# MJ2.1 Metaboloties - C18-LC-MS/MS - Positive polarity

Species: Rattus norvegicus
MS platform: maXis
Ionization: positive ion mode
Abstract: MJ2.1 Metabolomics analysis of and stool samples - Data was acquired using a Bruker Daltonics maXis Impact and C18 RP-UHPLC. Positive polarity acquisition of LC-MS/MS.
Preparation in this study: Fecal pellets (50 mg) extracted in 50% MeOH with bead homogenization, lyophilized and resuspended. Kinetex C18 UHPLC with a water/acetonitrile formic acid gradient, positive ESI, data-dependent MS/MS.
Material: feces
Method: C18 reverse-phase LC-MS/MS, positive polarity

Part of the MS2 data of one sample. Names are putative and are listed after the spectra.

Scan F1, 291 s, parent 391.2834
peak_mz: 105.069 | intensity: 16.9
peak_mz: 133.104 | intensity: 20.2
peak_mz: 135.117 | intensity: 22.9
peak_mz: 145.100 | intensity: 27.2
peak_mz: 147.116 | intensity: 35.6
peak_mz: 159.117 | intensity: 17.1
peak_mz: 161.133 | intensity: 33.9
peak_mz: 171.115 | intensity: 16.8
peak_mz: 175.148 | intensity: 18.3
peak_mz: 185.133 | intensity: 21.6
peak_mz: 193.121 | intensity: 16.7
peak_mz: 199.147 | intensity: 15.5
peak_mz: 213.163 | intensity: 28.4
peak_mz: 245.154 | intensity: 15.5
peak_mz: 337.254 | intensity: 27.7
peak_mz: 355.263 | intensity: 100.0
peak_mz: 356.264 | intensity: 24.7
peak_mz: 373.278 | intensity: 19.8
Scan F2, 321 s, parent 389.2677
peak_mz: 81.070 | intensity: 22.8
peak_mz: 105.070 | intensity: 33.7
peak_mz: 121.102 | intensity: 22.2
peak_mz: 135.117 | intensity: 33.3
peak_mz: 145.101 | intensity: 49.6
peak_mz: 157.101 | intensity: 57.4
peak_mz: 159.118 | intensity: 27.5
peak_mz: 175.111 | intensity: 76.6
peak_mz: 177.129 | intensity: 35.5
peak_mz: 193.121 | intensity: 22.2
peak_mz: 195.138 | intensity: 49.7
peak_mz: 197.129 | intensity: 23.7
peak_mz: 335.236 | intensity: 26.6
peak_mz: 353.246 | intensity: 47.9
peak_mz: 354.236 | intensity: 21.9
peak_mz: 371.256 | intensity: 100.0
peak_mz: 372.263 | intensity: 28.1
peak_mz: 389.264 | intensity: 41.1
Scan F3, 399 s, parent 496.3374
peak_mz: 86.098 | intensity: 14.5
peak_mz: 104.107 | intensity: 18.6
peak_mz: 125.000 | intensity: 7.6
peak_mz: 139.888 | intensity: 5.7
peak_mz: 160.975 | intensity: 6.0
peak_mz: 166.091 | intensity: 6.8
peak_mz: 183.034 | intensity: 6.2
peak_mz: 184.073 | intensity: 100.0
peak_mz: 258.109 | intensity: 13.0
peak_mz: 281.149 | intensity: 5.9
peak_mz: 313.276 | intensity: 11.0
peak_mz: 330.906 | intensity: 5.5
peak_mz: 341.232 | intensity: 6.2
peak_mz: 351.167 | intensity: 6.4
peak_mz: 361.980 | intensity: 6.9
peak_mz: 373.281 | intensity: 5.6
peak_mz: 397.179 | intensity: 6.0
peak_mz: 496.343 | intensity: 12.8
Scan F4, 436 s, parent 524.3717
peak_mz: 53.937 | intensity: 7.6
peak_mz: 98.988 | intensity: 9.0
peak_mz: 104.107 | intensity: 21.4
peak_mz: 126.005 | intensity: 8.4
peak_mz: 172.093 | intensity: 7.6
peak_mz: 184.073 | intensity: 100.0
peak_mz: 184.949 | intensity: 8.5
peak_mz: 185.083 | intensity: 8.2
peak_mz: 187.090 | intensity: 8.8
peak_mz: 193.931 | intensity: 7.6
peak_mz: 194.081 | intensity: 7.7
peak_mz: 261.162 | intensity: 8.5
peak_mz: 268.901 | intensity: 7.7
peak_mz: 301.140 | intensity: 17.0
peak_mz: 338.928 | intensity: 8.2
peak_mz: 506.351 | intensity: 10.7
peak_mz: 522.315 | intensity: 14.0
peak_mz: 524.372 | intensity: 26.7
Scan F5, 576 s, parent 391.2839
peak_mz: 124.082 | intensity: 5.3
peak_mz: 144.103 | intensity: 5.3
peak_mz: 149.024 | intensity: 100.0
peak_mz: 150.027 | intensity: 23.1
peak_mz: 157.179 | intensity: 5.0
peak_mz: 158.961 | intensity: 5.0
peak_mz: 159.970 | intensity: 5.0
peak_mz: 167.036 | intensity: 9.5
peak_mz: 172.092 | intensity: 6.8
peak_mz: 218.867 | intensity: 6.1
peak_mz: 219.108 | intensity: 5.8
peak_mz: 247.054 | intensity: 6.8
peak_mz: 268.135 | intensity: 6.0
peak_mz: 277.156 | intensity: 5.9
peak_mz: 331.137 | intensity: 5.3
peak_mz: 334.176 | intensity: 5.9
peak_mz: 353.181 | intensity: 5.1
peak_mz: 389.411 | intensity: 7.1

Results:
F1 (391.2834): The ion is C24H39O4+.
Peak assignments: 105.069 = C8H9+; 135.117 = C10H15+; 145.100 = C11H13+; 147.116 = C11H15+; 159.117 = C12H15+; 161.133 = C12H17+; 175.148 = C13H19+; 185.133 = C14H17+; 245.154 = C16H21O2+; 337.254 = C24H33O+ (loss of 3 H2O); 355.263 = C24H35O2+ (loss of 2 H2O)
F2 (389.2677): The ion is C24H37O4+. Class: Steroids and steroid derivatives.
Peak assignments: 81.070 = C6H9+; 105.070 = C8H9+; 135.117 = C10H15+; 145.101 = C11H13+; 157.101 = C12H13+; 175.111 = C12H15O+; 195.138 = C12H19O2+; 335.236 = C24H31O+ (loss of 3 H2O); 353.246 = C24H33O2+ (loss of 2 H2O); 371.256 = C24H35O3+ (loss of H2O); 389.264 = precursor
F3 (496.3374): Fragments are those of a lysophosphatidylcholine. Mass fits LPC 16:0, C24H50NO7P, as [M+H]+.
Peak assignments: 104.107 = C5H14NO+; 125.000 = C2H6O4P+; 184.073 = C5H15NO4P+; 258.109 = C8H21NO6P+; 313.276 = C22H35N+•; 496.343 = precursor
F4 (524.3717): [M+H]+ of LPC 18:0, C26H54NO7P (rule-based lipid annotation). Branching and the place of the chain on the backbone are not determined.
Peak assignments: 104.107 = C5H14NO+; 184.073 = C5H15NO4P+; 194.081 = C10H12NO3+; 261.162 = C13H26O3P+; 301.140 = C11H26O7P+; 524.372 = precursor
F5 (391.2839): The ion is C24H39O4+.
Peak assignments: 149.024 = C8H5O3+
